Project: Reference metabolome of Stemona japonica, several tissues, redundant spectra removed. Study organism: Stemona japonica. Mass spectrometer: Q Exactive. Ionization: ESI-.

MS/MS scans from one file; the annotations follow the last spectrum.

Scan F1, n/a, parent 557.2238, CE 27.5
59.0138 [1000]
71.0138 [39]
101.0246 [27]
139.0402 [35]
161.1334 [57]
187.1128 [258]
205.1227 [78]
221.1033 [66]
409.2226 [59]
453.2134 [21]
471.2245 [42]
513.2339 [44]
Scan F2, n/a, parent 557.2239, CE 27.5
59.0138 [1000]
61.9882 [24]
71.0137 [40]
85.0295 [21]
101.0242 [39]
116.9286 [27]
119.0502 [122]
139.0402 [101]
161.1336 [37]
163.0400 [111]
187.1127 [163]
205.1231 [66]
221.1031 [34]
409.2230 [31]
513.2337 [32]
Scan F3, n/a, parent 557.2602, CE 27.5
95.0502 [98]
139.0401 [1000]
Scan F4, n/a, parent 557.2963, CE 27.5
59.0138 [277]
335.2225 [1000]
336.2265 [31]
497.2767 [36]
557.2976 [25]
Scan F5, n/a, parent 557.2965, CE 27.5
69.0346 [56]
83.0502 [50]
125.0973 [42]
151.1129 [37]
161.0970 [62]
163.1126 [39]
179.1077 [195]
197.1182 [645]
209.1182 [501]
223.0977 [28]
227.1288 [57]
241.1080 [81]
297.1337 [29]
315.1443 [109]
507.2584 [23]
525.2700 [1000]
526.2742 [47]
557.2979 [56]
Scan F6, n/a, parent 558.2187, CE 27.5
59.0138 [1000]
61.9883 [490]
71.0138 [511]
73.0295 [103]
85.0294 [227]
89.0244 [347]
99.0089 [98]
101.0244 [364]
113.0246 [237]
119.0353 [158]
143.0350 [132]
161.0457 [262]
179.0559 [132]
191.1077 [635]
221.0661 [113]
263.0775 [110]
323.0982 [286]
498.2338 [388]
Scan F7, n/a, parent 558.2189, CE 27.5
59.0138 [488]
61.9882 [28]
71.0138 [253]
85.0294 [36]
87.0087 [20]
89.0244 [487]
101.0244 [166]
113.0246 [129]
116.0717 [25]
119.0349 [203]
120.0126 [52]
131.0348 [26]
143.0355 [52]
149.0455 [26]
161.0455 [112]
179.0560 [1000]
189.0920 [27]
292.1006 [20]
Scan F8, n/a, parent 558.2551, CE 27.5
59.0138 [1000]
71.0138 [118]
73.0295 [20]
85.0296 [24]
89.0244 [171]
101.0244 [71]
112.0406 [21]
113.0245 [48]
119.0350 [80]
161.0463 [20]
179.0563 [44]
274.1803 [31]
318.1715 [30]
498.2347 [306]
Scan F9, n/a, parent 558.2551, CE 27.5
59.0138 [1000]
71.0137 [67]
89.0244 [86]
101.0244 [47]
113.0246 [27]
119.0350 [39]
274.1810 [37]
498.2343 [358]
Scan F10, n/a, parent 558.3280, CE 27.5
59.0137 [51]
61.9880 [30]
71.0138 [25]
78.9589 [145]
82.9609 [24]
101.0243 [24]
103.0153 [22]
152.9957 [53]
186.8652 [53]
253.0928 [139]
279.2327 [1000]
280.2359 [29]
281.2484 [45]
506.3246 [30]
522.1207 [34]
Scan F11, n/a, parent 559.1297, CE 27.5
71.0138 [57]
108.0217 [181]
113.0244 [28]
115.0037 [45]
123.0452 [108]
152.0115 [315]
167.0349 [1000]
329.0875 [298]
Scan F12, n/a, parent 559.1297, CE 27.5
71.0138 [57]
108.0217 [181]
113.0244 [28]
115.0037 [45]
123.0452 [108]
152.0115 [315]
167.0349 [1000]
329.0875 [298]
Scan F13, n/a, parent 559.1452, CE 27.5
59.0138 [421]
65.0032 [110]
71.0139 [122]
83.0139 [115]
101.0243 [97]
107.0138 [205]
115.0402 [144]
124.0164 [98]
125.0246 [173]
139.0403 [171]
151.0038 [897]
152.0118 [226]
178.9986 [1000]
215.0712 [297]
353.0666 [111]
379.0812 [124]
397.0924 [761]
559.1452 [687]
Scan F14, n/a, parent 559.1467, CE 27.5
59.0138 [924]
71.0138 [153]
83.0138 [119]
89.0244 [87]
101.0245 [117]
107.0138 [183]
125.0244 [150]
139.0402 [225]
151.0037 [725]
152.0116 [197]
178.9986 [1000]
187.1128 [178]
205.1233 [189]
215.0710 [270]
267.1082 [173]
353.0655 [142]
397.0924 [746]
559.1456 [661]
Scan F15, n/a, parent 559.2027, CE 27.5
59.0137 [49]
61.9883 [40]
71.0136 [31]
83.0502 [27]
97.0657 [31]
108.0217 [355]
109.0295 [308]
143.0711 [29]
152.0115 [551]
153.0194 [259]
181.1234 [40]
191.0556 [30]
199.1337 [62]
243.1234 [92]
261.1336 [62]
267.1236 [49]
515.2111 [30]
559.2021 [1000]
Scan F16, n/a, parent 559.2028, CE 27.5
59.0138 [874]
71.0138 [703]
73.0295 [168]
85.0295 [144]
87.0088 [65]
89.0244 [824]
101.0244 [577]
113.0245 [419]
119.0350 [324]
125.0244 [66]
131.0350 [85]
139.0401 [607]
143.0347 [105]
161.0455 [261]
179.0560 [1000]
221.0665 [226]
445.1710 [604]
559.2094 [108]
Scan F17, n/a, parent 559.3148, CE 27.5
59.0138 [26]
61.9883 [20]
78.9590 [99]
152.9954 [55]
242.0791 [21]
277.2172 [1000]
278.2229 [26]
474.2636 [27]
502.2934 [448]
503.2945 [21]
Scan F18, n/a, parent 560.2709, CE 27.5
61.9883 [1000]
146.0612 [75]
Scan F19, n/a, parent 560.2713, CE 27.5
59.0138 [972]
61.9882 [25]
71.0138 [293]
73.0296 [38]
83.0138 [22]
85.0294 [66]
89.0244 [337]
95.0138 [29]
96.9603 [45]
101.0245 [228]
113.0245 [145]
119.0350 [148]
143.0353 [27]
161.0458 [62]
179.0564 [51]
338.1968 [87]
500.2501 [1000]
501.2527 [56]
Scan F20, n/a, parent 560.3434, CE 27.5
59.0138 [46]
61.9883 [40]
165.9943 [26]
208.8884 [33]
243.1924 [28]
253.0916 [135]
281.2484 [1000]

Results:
F1 (557.2238): Ion formula probably C26H37O13-.
Assigned peaks: m/z 59.0138 C2H3O2- | m/z 161.1334 C12H17- | m/z 187.1128 C13H15O- | m/z 205.1227 C13H17O2- | m/z 221.1033 C9H17O6- | m/z 409.2226 C22H33O7- | m/z 471.2245 C23H35O10- | m/z 513.2339 C25H37O11-
F2 (557.2239): Ion formula probably C26H37O13-. Estimated probability 0.68.
Assigned peaks: m/z 59.0138 C2H3O2- | m/z 71.0137 C3H3O2- | m/z 119.0502 C8H7O- | m/z 139.0402 C7H7O3- | m/z 163.0400 C9H7O3- | m/z 187.1127 C13H15O- | m/z 205.1231 C13H17O2-
F3 (557.2602): Ion formula probably C27H41O12-.
Assigned peaks: m/z 95.0502 C6H7O- | m/z 139.0401 C7H7O3-
F4 (557.2963): C28H45O11-; most likely C26H42O9 as [M+CH3COO]-. No structure assigned. Likely class: Prenol lipids. Estimated probability 0.92.
Assigned peaks: m/z 59.0138 C2H3O2- | m/z 335.2225 C20H31O4- | m/z 557.2976 C28H45O11- (precursor)
F5 (557.2965): C28H45O11-; most likely C28H46O11 as [M-H]-. No structure assigned. Estimated probability 0.94.
Assigned peaks: m/z 69.0346 C4H5O- | m/z 83.0502 C5H7O- | m/z 125.0973 C8H13O- | m/z 161.0970 C11H13O- | m/z 179.1077 C11H15O2- | m/z 197.1182 C11H17O3- | m/z 209.1182 C12H17O3- | m/z 227.1288 C12H19O4- | m/z 241.1080 C12H17O5- | m/z 315.1443 C15H23O7- | m/z 525.2700 C27H41O10- | m/z 557.2979 C28H45O11- (precursor)
F6 (558.2187): Ion formula probably C25H36NO13-. Estimated probability 0.82.
Assigned peaks: m/z 59.0138 C2H3O2- | m/z 71.0138 C3H3O2- | m/z 73.0295 C3H5O2- | m/z 85.0294 C4H5O2- | m/z 89.0244 C3H5O3- | m/z 99.0089 C4H3O3- | m/z 101.0244 C4H5O3- | m/z 113.0246 C5H5O3- | m/z 119.0353 C4H7O4- | m/z 143.0350 C6H7O4- | m/z 161.0457 C6H9O5- | m/z 179.0559 C6H11O6- | m/z 191.1077 C12H15O2- | m/z 221.0661 C8H13O7- | m/z 263.0775 C10H15O8- | m/z 323.0982 C12H19O10-
F7 (558.2189): Ion formula probably C25H36NO13-. Estimated probability 0.88.
Assigned peaks: m/z 59.0138 C2H3O2- | m/z 71.0138 C3H3O2- | m/z 89.0244 C3H5O3- | m/z 101.0244 C4H5O3- | m/z 113.0246 C5H5O3- | m/z 119.0349 C4H7O4- | m/z 143.0355 C6H7O4- | m/z 161.0455 C6H9O5- | m/z 179.0560 C6H11O6-
F8 (558.2551): The ion is C26H40NO12-.
Assigned peaks: m/z 59.0138 C2H3O2- | m/z 71.0138 C3H3O2- | m/z 89.0244 C3H5O3- | m/z 101.0244 C4H5O3- | m/z 113.0245 C5H5O3- | m/z 119.0350 C4H7O4- | m/z 179.0563 C6H11O6- | m/z 498.2347 C24H36NO10-
F9 (558.2551): The ion is C26H40NO12-.
Assigned peaks: m/z 59.0138 C2H3O2- | m/z 71.0137 C3H3O2- | m/z 89.0244 C3H5O3- | m/z 101.0244 C4H5O3- | m/z 498.2343 C24H36NO10-
F10 (558.3280): Not annotated.
F11 (559.1297): Ion formula probably C23H27O16-. Estimated probability 0.75.
Assigned peaks: m/z 71.0138 C3H3O2- | m/z 108.0217 C6H4O2-• | m/z 115.0037 C4H3O4- | m/z 123.0452 C7H7O2- | m/z 152.0115 C7H4O4-• | m/z 167.0349 C8H7O4- | m/z 329.0875 C14H17O9-
F12 (559.1297): Ion formula probably C23H27O16-.
Assigned peaks: m/z 71.0138 C3H3O2- | m/z 108.0217 C6H4O2-• | m/z 115.0037 C4H3O4- | m/z 123.0452 C7H7O2- | m/z 152.0115 C7H4O4-• | m/z 167.0349 C8H7O4- | m/z 329.0875 C14H17O9-
F13 (559.1452): C27H27O13-; most likely C27H28O13 as [M-H]-. No structure assigned. Estimated probability 0.97.
Assigned peaks: m/z 59.0138 C2H3O2- | m/z 65.0032 C4HO- | m/z 71.0139 C3H3O2- | m/z 83.0139 C4H3O2- | m/z 101.0243 C4H5O3- | m/z 115.0402 C5H7O3- | m/z 125.0246 C6H5O3- | m/z 139.0403 C7H7O3- | m/z 152.0118 C7H4O4-• | m/z 215.0712 C13H11O3- | m/z 353.0666 C19H13O7- | m/z 379.0812 C21H15O7- | m/z 397.0924 C21H17O8- | m/z 559.1452 C27H27O13- (precursor)
F14 (559.1467): C27H27O13-; most likely C27H28O13 as [M-H]-. No structure assigned. Estimated probability 0.95.
Assigned peaks: m/z 59.0138 C2H3O2- | m/z 71.0138 C3H3O2- | m/z 83.0138 C4H3O2- | m/z 89.0244 C3H5O3- | m/z 101.0245 C4H5O3- | m/z 125.0244 C6H5O3- | m/z 139.0402 C7H7O3- | m/z 152.0116 C7H4O4-• | m/z 187.1128 C13H15O- | m/z 205.1233 C13H17O2- | m/z 215.0710 C13H11O3- | m/z 353.0655 C19H13O7- | m/z 397.0924 C21H17O8- | m/z 559.1456 C27H27O13- (precursor)
F15 (559.2027): C25H35O14-; most likely C25H36O14 as [M-H]-. No structure assigned. Estimated probability 0.91.
Assigned peaks: m/z 59.0137 C2H3O2- | m/z 71.0136 C3H3O2- | m/z 83.0502 C5H7O- | m/z 97.0657 C6H9O- | m/z 108.0217 C6H4O2-• | m/z 109.0295 C6H5O2- | m/z 143.0711 C7H11O3- | m/z 152.0115 C7H4O4-• | m/z 153.0194 C7H5O4- | m/z 181.1234 C11H17O2- | m/z 191.0556 C7H11O6- | m/z 199.1337 C11H19O3- | m/z 243.1234 C12H19O5- | m/z 261.1336 C12H21O6- | m/z 267.1236 C14H19O5- | m/z 559.2021 C25H35O14- (precursor)
F16 (559.2028): Ion formula probably C25H35O14-.
Assigned peaks: m/z 59.0138 C2H3O2- | m/z 71.0138 C3H3O2- | m/z 73.0295 C3H5O2- | m/z 85.0295 C4H5O2- | m/z 87.0088 C3H3O3- | m/z 89.0244 C3H5O3- | m/z 101.0244 C4H5O3- | m/z 113.0245 C5H5O3- | m/z 119.0350 C4H7O4- | m/z 125.0244 C6H5O3- | m/z 131.0350 C5H7O4- | m/z 139.0401 C7H7O3- | m/z 143.0347 C6H7O4- | m/z 161.0455 C6H9O5- | m/z 179.0560 C6H11O6- | m/z 221.0665 C8H13O7- | m/z 445.1710 C20H29O11- | m/z 559.2094 C25H35O14- (precursor)
F17 (559.3148): No annotation.
F18 (560.2709): Ion formula probably C26H42NO12-.
Assigned peaks: m/z 146.0612 C9H8NO-
F19 (560.2713): The ion is C26H42NO12-. Estimated probability 0.95.
Assigned peaks: m/z 59.0138 C2H3O2- | m/z 71.0138 C3H3O2- | m/z 85.0294 C4H5O2- | m/z 89.0244 C3H5O3- | m/z 101.0245 C4H5O3- | m/z 113.0245 C5H5O3- | m/z 119.0350 C4H7O4- | m/z 161.0458 C6H9O5- | m/z 179.0564 C6H11O6- | m/z 338.1968 C18H28NO5- | m/z 500.2501 C24H38NO10-
F20 (560.3434): No annotation.
